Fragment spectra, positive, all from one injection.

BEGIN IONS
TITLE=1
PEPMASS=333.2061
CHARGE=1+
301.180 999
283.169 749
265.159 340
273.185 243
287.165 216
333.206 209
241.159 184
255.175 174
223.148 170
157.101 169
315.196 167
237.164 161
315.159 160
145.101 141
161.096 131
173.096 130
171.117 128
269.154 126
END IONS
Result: Composition C20H29O4+; not identified further. (p = 1.00). RT 8.0 min.
Annotated peaks: 157.101 = C12H13+; 161.096 = C11H13O+; 171.117 = C13H15+; 173.096 = C12H13O+; 223.148 = C17H19+; 237.164 = C18H21+ loss of C2H8O4; 241.159 = C17H21O+ loss of C3H8O3; 255.175 = C18H23O+ loss of C2H6O3; 265.159 = C19H21O+ loss of CH8O3; 269.154 = C18H21O2+ loss of C2H8O2; 273.185 = C18H25O2+ loss of C2H4O2; 283.169 = C19H23O2+ loss of CH6O2; 287.165 = C18H23O3+ loss of C2H6O; 301.180 = C19H25O3+ loss of CH4O; 315.196 = C20H27O3+ loss of H2O; 333.206 = C20H29O4+ (precursor)

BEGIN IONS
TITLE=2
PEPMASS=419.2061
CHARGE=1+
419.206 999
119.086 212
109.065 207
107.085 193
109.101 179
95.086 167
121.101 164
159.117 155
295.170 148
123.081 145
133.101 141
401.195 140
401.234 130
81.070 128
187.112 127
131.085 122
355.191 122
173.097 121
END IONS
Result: Composition C23H31O7+; not identified further. (p = 1.00). RT 8.0 min.
Annotated peaks: 81.070 = C6H9+; 95.086 = C7H11+; 107.085 = C8H11+; 109.065 = C7H9O+; 109.101 = C8H13+; 119.086 = C9H11+; 121.101 = C9H13+; 123.081 = C8H11O+; 131.085 = C10H11+; 133.101 = C10H13+; 159.117 = C12H15+; 173.097 = C12H13O+; 187.112 = C13H15O+; 295.170 = C20H23O2+; 355.191 = C22H27O4+ loss of CH2O2 + H2O; 419.206 = C23H31O7+ (precursor)

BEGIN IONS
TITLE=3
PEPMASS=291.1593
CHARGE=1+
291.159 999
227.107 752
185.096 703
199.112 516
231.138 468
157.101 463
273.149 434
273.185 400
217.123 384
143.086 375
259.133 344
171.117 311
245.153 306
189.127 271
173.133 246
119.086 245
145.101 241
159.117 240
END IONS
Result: Composition C17H23O4+; not identified further. (p = 1.00). RT 8.0 min.
Annotated peaks: 119.086 = C9H11+; 143.086 = C11H11+; 157.101 = C12H13+; 159.117 = C12H15+; 171.117 = C13H15+; 173.133 = C13H17+; 185.096 = C13H13O+; 189.127 = C13H17O+; 199.112 = C14H15O+ loss of C3H8O3; 217.123 = C14H17O2+ loss of C3H6O2; 227.107 = C15H15O2+ loss of C2H8O2; 231.138 = C15H19O2+ loss of C2H4O2; 245.153 = C16H21O2+ loss of CH2O2; 259.133 = C16H19O3+ loss of CH4O; 273.149 = C17H21O3+ loss of H2O; 291.159 = C17H23O4+ (precursor)

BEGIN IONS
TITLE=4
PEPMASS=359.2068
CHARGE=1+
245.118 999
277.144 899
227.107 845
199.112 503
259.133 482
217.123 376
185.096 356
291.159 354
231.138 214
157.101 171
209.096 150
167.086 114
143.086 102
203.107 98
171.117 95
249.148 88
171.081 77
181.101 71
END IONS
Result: Ion C18H31O7+, likely [M+H]+ of C18H30O7; structure open. (p = 0.94). RT 8.0 min.
Annotated peaks: 143.086 = C11H11+; 157.101 = C12H13+; 167.086 = C13H11+; 171.081 = C12H11O+; 171.117 = C13H15+; 181.101 = C14H13+; 185.096 = C13H13O+; 227.107 = C15H15O2+; 231.138 = C15H19O2+; 245.118 = C15H17O3+; 249.148 = C15H21O3+; 259.133 = C16H19O3+; 277.144 = C16H21O4+ loss of C2H10O3; 291.159 = C17H23O4+ loss of CH8O3

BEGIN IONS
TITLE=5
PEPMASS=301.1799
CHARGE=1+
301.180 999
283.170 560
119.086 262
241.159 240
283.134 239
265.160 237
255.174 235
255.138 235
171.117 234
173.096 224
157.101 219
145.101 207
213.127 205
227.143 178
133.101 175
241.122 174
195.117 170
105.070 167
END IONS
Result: Composition C19H25O3+; not identified further. (p = 1.00). RT 8.1 min.
Annotated peaks: 105.070 = C8H9+; 119.086 = C9H11+; 133.101 = C10H13+; 157.101 = C12H13+; 171.117 = C13H15+; 173.096 = C12H13O+; 195.117 = C15H15+; 213.127 = C15H17O+ loss of C4H8O2; 227.143 = C16H19O+ loss of C3H6O2; 241.122 = C16H17O2+ loss of C3H8O; 241.159 = C17H21O+ loss of C2H4O2; 255.138 = C17H19O2+ loss of C2H6O; 255.174 = C18H23O+ loss of CH2O2; 265.160 = C19H21O+ loss of 2 H2O; 283.170 = C19H23O2+ loss of H2O; 301.180 = C19H25O3+ (precursor)

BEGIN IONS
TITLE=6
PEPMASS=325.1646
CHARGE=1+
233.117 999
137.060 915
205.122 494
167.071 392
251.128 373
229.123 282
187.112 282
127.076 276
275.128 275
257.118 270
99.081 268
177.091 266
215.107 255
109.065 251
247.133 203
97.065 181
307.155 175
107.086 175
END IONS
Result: Ion C17H25O6+, likely [M+H]+ of C17H24O6; structure open. (p = 0.86). RT 8.1 min.
Annotated peaks: 97.065 = C6H9O+; 99.081 = C6H11O+; 107.086 = C8H11+; 109.065 = C7H9O+; 127.076 = C7H11O2+; 137.060 = C8H9O2+; 167.071 = C9H11O3+; 177.091 = C11H13O2+; 187.112 = C13H15O+; 205.122 = C13H17O2+; 215.107 = C14H15O2+; 229.123 = C15H17O2+ loss of C2H8O4; 233.117 = C14H17O3+ loss of C3H8O3; 247.133 = C15H19O3+ loss of C2H6O3; 251.128 = C14H19O4+ loss of C3H6O2; 257.118 = C16H17O3+ loss of CH8O3; 275.128 = C16H19O4+ loss of CH6O2; 307.155 = C17H23O5+ loss of H2O

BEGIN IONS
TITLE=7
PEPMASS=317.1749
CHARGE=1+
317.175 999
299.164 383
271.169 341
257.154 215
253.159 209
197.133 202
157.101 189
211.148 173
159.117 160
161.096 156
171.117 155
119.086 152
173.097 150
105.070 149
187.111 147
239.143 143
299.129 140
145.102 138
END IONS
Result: Composition C19H25O4+; not identified further. (p = 1.00). RT 8.1 min.
Annotated peaks: 105.070 = C8H9+; 119.086 = C9H11+; 157.101 = C12H13+; 159.117 = C12H15+; 161.096 = C11H13O+; 171.117 = C13H15+; 173.097 = C12H13O+; 187.111 = C13H15O+; 197.133 = C15H17+; 211.148 = C16H19+; 239.143 = C17H19O+ loss of C2H6O3; 253.159 = C18H21O+ loss of CH2O2 + H2O; 257.154 = C17H21O2+ loss of C2H4O2; 271.169 = C18H23O2+ loss of CH2O2; 299.164 = C19H23O3+ loss of H2O; 317.175 = C19H25O4+ (precursor)

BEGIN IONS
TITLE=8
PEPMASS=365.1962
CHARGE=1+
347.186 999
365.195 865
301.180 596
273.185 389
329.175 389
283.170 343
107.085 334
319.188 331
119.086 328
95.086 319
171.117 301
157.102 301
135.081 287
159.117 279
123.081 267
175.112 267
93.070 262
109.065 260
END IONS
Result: Composition C20H29O6+; not identified further. (p = 1.00). RT 8.1 min.
Annotated peaks: 93.070 = C7H9+; 95.086 = C7H11+; 107.085 = C8H11+; 109.065 = C7H9O+; 119.086 = C9H11+; 123.081 = C8H11O+; 135.081 = C9H11O+; 157.102 = C12H13+; 159.117 = C12H15+; 171.117 = C13H15+; 175.112 = C12H15O+; 273.185 = C18H25O2+ loss of C2H4O4; 283.170 = C19H23O2+ loss of CH6O4; 301.180 = C19H25O3+ loss of CH2O2 + H2O; 329.175 = C20H25O4+ loss of 2 H2O; 347.186 = C20H27O5+ loss of H2O; 365.195 = C20H29O6+ (precursor)

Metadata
Source given for the study: environmental samples
Instrument: Q Exactive
Method: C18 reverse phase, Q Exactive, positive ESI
Extract: solid phase extraction (PPL), methanol
Material: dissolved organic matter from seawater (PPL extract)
Title: Lab ETNP 2017 and 2018
